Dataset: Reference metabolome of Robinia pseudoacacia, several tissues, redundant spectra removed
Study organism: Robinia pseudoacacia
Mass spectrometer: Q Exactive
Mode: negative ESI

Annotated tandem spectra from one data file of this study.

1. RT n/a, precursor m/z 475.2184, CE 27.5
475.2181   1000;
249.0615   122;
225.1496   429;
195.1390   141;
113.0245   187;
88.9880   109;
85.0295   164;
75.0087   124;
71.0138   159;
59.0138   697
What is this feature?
C22H35O11-; most likely C22H36O11 as [M-H]-. No structure assigned.
Peaks: 59.0138 C2H3O2- | 71.0138 C3H3O2- | 75.0087 C2H3O3- | 85.0295 C4H5O2- | 88.9880 C2HO4- | 113.0245 C5H5O3- | 195.1390 C12H19O2- | 225.1496 C13H21O3- | 249.0615 C9H13O8- | 475.2181 C22H35O11- (precursor)

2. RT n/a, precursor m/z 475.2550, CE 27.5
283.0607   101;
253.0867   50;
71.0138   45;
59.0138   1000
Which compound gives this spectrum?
The ion is C23H39O10-.
Peaks: 59.0138 C2H3O2- | 71.0138 C3H3O2- | 253.0867 C16H13O3-

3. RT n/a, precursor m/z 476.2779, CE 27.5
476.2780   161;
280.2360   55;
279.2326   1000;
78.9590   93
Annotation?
Level 3: LPE 18:2 | C23H44NO7P | [M-H]-.
Peaks: 78.9590 O3P- | 279.2326 C18H31O2- | 476.2780 C23H43NO7P- (precursor)

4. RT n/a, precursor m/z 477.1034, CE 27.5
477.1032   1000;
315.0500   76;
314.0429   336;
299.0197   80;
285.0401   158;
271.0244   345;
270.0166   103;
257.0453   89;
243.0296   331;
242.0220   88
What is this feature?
[M-H]-, C22H22O12, COc1cc(-c2oc3cc(O)cc(O)c3c(=O)c2OC2OC(CO)C(O)C(O)C2O)ccc1O, Isorhamnetin-3-O-glucoside [level 2] No standard was run, so an isomer is possible.
Peaks: 243.0296 C13H7O5- | 257.0453 C14H9O5- | 285.0401 C15H9O6- | 314.0429 C16H10O7-• | 477.1032 C22H21O12- (precursor)

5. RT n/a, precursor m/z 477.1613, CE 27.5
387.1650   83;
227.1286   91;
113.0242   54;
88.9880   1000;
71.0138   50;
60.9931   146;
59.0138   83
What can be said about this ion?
The ion is C20H29O13-.
Peaks: 59.0138 C2H3O2- | 60.9931 CHO3- | 71.0138 C3H3O2- | 88.9880 C2HO4- | 113.0242 C5H5O3- | 227.1286 C12H19O4-

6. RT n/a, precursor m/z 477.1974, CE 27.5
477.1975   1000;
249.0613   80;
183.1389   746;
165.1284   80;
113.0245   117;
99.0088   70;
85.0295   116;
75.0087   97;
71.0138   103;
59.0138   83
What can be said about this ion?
The ion is C21H33O12-.
Peaks: 59.0138 C2H3O2- | 71.0138 C3H3O2- | 75.0087 C2H3O3- | 85.0295 C4H5O2- | 99.0088 C4H3O3- | 113.0245 C5H5O3- | 165.1284 C11H17O- | 183.1389 C11H19O2- | 249.0613 C9H13O8- | 477.1975 C21H33O12- (precursor)

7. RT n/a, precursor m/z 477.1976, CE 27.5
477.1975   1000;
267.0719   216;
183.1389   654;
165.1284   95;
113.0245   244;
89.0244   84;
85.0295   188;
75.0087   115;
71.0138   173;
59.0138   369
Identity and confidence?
The ion is C21H33O12-.
Peaks: 59.0138 C2H3O2- | 71.0138 C3H3O2- | 75.0087 C2H3O3- | 85.0295 C4H5O2- | 89.0244 C3H5O3- | 113.0245 C5H5O3- | 165.1284 C11H17O- | 183.1389 C11H19O2- | 267.0719 C9H15O9- | 477.1975 C21H33O12- (precursor)

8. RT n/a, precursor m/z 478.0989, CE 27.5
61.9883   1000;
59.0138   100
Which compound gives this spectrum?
Formula only (level 4): ion C21H20NO12-; adduct uncertain.
Peaks: 59.0138 C2H3O2-

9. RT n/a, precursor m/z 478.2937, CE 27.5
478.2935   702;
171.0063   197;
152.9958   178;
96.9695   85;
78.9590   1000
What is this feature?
C23H45NO7P-; most likely C23H46NO7P as [M-H]-. No structure assigned.
Peaks: 78.9590 O3P- | 96.9695 H2O4P- | 152.9958 C3H6O5P- | 171.0063 C3H8O6P- | 478.2935 C23H45NO7P- (precursor)
Possible structures for C23H46NO7P [M-H]- (probability): GP-NAE 18:1, CCCCCCCCC=CCCCCCCCC(=O)NCCOP(=O)(O)OCC(O)CO: 49% | CCCCCCCCC=CCCCCCCCC(=O)C(CN)OP(=O)(O)OCC(O)CO: 8% | other: 43%

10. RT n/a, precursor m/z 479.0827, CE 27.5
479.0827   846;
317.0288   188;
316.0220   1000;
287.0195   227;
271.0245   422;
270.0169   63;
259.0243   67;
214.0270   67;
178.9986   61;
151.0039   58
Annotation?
[M-H]- of Myricetin-3-O-galactoside (C21H20O13); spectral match. O=c1c(OC2OC(CO)C(O)C(O)C2O)c(-c2cc(O)c(O)c(O)c2)oc2cc(O)cc(O)c12 Stereochemistry is not determined.
Peaks: 259.0243 C13H7O6- | 316.0220 C15H8O8-• | 479.0827 C21H19O13- (precursor)

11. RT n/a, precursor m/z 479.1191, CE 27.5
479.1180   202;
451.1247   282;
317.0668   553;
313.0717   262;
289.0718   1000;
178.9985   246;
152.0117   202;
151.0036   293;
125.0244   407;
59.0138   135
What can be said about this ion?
C22H23O12-; most likely C22H24O12 as [M-H]-. No structure assigned. Class: Flavonoids.
Peaks: 59.0138 C2H3O2- | 125.0244 C6H5O3- | 152.0117 C7H4O4-• | 289.0718 C15H13O6- | 313.0717 C17H13O6- | 317.0668 C16H13O7- | 451.1247 C21H23O11- loss of CO | 479.1180 C22H23O12- (precursor)

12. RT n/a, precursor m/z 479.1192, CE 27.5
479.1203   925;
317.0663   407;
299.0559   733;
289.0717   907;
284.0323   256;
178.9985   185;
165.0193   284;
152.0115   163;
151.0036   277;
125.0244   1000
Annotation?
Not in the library, but it fragments like Hovetrichoside C (O=C1c2c(OC3OC(CO)C(O)C(O)C3O)cc(O)cc2OC1(O)Cc1ccc(O)cc1) offset by +30.0106 = +CH2O. Ion C22H23O12-, neutral C22H24O12. The link is tentative.
Peaks: 125.0244 C6H5O3- | 152.0115 C7H4O4-• | 289.0717 C15H13O6- | 299.0559 C16H11O6- | 317.0663 C16H13O7- | 479.1203 C22H23O12- (precursor)

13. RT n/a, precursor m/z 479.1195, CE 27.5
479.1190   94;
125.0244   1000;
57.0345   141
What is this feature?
C22H23O12-; most likely C22H24O12 as [M-H]-. No structure assigned.
Peaks: 57.0345 C3H5O- | 125.0244 C6H5O3- | 479.1190 C22H23O12- (precursor)

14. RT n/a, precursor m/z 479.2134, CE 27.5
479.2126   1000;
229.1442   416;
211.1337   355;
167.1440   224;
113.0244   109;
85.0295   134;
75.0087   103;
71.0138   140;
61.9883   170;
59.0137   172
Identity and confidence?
The ion is C21H35O12-.
Peaks: 59.0137 C2H3O2- | 71.0138 C3H3O2- | 75.0087 C2H3O3- | 85.0295 C4H5O2- | 113.0244 C5H5O3- | 167.1440 C11H19O- | 211.1337 C12H19O3- | 229.1442 C12H21O4- | 479.2126 C21H35O12- (precursor)

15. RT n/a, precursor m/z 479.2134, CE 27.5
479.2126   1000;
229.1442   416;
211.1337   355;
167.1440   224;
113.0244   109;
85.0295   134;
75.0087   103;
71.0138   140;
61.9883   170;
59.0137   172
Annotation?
The ion is C21H35O12-.
Peaks: 59.0137 C2H3O2- | 71.0138 C3H3O2- | 75.0087 C2H3O3- | 85.0295 C4H5O2- | 113.0244 C5H5O3- | 167.1440 C11H19O- | 211.1337 C12H19O3- | 229.1442 C12H21O4- | 479.2126 C21H35O12- (precursor)

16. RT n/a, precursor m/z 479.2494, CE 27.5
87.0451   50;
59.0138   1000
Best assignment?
The ion is C22H39O11-.
Peaks: 59.0138 C2H3O2- | 87.0451 C4H7O2-

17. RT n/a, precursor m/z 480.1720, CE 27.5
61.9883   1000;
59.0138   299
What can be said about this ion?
Formula only (level 4): ion C19H30NO13-; adduct uncertain.
Peaks: 59.0138 C2H3O2-

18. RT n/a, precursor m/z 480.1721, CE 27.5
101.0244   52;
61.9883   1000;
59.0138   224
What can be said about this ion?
Level 4: C19H30NO13-.
Peaks: 59.0138 C2H3O2- | 101.0244 C4H5O3-

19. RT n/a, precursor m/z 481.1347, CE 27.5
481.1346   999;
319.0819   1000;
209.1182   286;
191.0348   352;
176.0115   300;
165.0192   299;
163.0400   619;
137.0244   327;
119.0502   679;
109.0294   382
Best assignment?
C22H25O12-; most likely C22H26O12 as [M-H]-. No structure assigned.
Peaks: 109.0294 C6H5O2- | 119.0502 C8H7O- | 137.0244 C7H5O3- | 163.0400 C9H7O3- | 165.0192 C8H5O4- | 191.0348 C10H7O4- | 209.1182 C12H17O3- | 319.0819 C16H15O7- | 481.1346 C22H25O12- (precursor)

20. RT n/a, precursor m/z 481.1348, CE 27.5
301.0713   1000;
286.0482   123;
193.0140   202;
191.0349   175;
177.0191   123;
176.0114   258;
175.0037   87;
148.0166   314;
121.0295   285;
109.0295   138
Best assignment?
C22H25O12-; most likely C22H26O12 as [M-H]-. No structure assigned.
Peaks: 109.0295 C6H5O2- | 121.0295 C7H5O2- | 177.0191 C9H5O4- | 191.0349 C10H7O4- | 193.0140 C9H5O5- | 286.0482 C15H10O6-• | 301.0713 C16H13O6-

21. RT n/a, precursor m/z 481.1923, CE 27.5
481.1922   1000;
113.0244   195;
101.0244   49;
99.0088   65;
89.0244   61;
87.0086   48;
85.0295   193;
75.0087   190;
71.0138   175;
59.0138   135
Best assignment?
Level 3: related to the [M+HCOO]- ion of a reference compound, CC12CCC(C(OC3OC(COC4OCC(O)(CO)C4O)C(O)C(O)C3O)C1)C(C)(C)O2, with -C2H4 (-28.0313 Da). So [M+HCOO]- of C19H32O11. The scaffold is a hypothesis.
Peaks: 59.0138 C2H3O2- | 71.0138 C3H3O2- | 75.0087 C2H3O3- | 85.0295 C4H5O2- | 87.0086 C3H3O3- | 89.0244 C3H5O3- | 99.0088 C4H3O3- | 101.0244 C4H5O3- | 113.0244 C5H5O3- | 481.1922 C20H33O13- (precursor)

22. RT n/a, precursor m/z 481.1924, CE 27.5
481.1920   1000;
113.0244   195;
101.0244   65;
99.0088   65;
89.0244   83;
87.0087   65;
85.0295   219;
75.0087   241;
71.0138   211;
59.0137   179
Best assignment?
C20H33O13-; most likely C20H34O13 as [M-H]-. No structure assigned.
Peaks: 59.0137 C2H3O2- | 71.0138 C3H3O2- | 75.0087 C2H3O3- | 85.0295 C4H5O2- | 87.0087 C3H3O3- | 89.0244 C3H5O3- | 99.0088 C4H3O3- | 101.0244 C4H5O3- | 113.0244 C5H5O3- | 481.1920 C20H33O13- (precursor)

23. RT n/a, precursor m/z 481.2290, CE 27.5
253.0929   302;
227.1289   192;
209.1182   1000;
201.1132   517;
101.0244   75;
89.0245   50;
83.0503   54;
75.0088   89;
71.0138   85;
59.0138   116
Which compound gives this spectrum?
C21H37O12-; most likely C21H38O12 as [M-H]-. No structure assigned.
Peaks: 59.0138 C2H3O2- | 71.0138 C3H3O2- | 75.0088 C2H3O3- | 83.0503 C5H7O- | 89.0245 C3H5O3- | 101.0244 C4H5O3- | 201.1132 C10H17O4- | 209.1182 C12H17O3- | 227.1289 C12H19O4- | 253.0929 C9H17O8-

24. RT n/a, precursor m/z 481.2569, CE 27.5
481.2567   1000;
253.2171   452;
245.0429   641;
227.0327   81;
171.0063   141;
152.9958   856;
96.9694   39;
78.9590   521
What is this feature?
[M-H]- of LPG 16:1, C22H43O9P (rule-based lipid annotation).
Peaks: 78.9590 O3P- | 96.9694 H2O4P- | 152.9958 C3H6O5P- | 171.0063 C3H8O6P- | 227.0327 C6H12O7P- | 245.0429 C6H14O8P- | 253.2171 C16H29O2- | 481.2567 C22H42O9P- (precursor)

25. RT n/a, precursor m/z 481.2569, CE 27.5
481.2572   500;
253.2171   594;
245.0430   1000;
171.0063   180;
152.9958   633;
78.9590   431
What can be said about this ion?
Fragments are those of a lysophosphatidylglycerol. Mass fits LPG 16:1, C22H43O9P, as [M-H]-. The chain is known only by its carbons and double bonds.
Peaks: 78.9590 O3P- | 152.9958 C3H6O5P- | 171.0063 C3H8O6P- | 245.0430 C6H14O8P- | 253.2171 C16H29O2- | 481.2572 C22H42O9P- (precursor)

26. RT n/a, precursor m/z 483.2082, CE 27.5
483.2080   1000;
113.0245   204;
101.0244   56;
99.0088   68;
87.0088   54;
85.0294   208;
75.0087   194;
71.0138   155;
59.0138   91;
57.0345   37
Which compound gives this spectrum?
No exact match. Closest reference: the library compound, CC1(C)C2CC(OC3OC(COC4OCC(O)(CO)C4O)C(O)C(O)C3O)C1(C)CC2O ([M+HCOO]- 509.2240), shifted by -26.0157 (-C2H2). Ion C20H35O13-, neutral C19H34O11. Most simply C2H2 fewer, position undetermined. The scaffold is a hypothesis.
Peaks: 57.0345 C3H5O- | 59.0138 C2H3O2- | 71.0138 C3H3O2- | 75.0087 C2H3O3- | 85.0294 C4H5O2- | 87.0088 C3H3O3- | 99.0088 C4H3O3- | 101.0244 C4H5O3- | 113.0245 C5H5O3- | 483.2080 C20H35O13- (precursor)

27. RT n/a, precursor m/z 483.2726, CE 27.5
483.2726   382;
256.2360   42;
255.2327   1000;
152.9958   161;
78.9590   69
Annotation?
[M-H]- of LPG 16:0, C22H45O9P (rule-based lipid annotation).
Peaks: 78.9590 O3P- | 152.9958 C3H6O5P- | 255.2327 C16H31O2- | 483.2726 C22H44O9P- (precursor)

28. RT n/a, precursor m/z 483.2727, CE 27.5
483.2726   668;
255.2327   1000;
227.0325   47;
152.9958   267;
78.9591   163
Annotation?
[M-H]- of LPG 16:0, C22H45O9P (rule-based lipid annotation). Branching and the place of the chain on the backbone are not determined.
Peaks: 78.9591 O3P- | 152.9958 C3H6O5P- | 227.0325 C6H12O7P- | 255.2327 C16H31O2- | 483.2726 C22H44O9P- (precursor)

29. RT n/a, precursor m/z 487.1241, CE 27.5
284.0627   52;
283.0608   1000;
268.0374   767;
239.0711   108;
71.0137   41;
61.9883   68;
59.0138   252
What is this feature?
C24H23O11-; most likely C24H24O11 as [M-H]-. No structure assigned. Class: Isoflavonoids.
Peaks: 59.0138 C2H3O2- | 71.0137 C3H3O2- | 239.0711 C15H11O3- | 268.0374 C15H8O5-• | 283.0608 C16H11O5-
Possible structures for C24H24O11 [M-H]- (probability): COc1ccc(-c2coc3cc(OC4OC(CO)C(O)C(O)C4OC(C)=O)cc(O)c3c2=O)cc1 (in silico): 11% | COc1ccc(-c2coc3cc(OC4OC(COC(C)=O)C(O)C(O)C4O)cc(O)c3c2=O)cc1 (in silico): 4% | other: 85%

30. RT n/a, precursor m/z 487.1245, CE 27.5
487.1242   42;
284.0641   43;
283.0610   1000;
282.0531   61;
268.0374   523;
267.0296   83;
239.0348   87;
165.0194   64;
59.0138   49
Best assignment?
C24H23O11-; most likely C24H24O11 as [M-H]-. No structure assigned.
Peaks: 59.0138 C2H3O2- | 165.0194 C8H5O4- | 268.0374 C15H8O5-• | 283.0610 C16H11O5- | 487.1242 C24H23O11- (precursor)
Possible structures for C24H24O11 [M-H]- (probability): COc1ccc(-c2coc3cc(OC4OC(CO)C(O)C(O)C4OC(C)=O)cc(O)c3c2=O)cc1 (in silico): 11% | COc1ccc(-c2coc3cc(OC4OC(COC(C)=O)C(O)C(O)C4O)cc(O)c3c2=O)cc1 (in silico): 4% | other: 85%
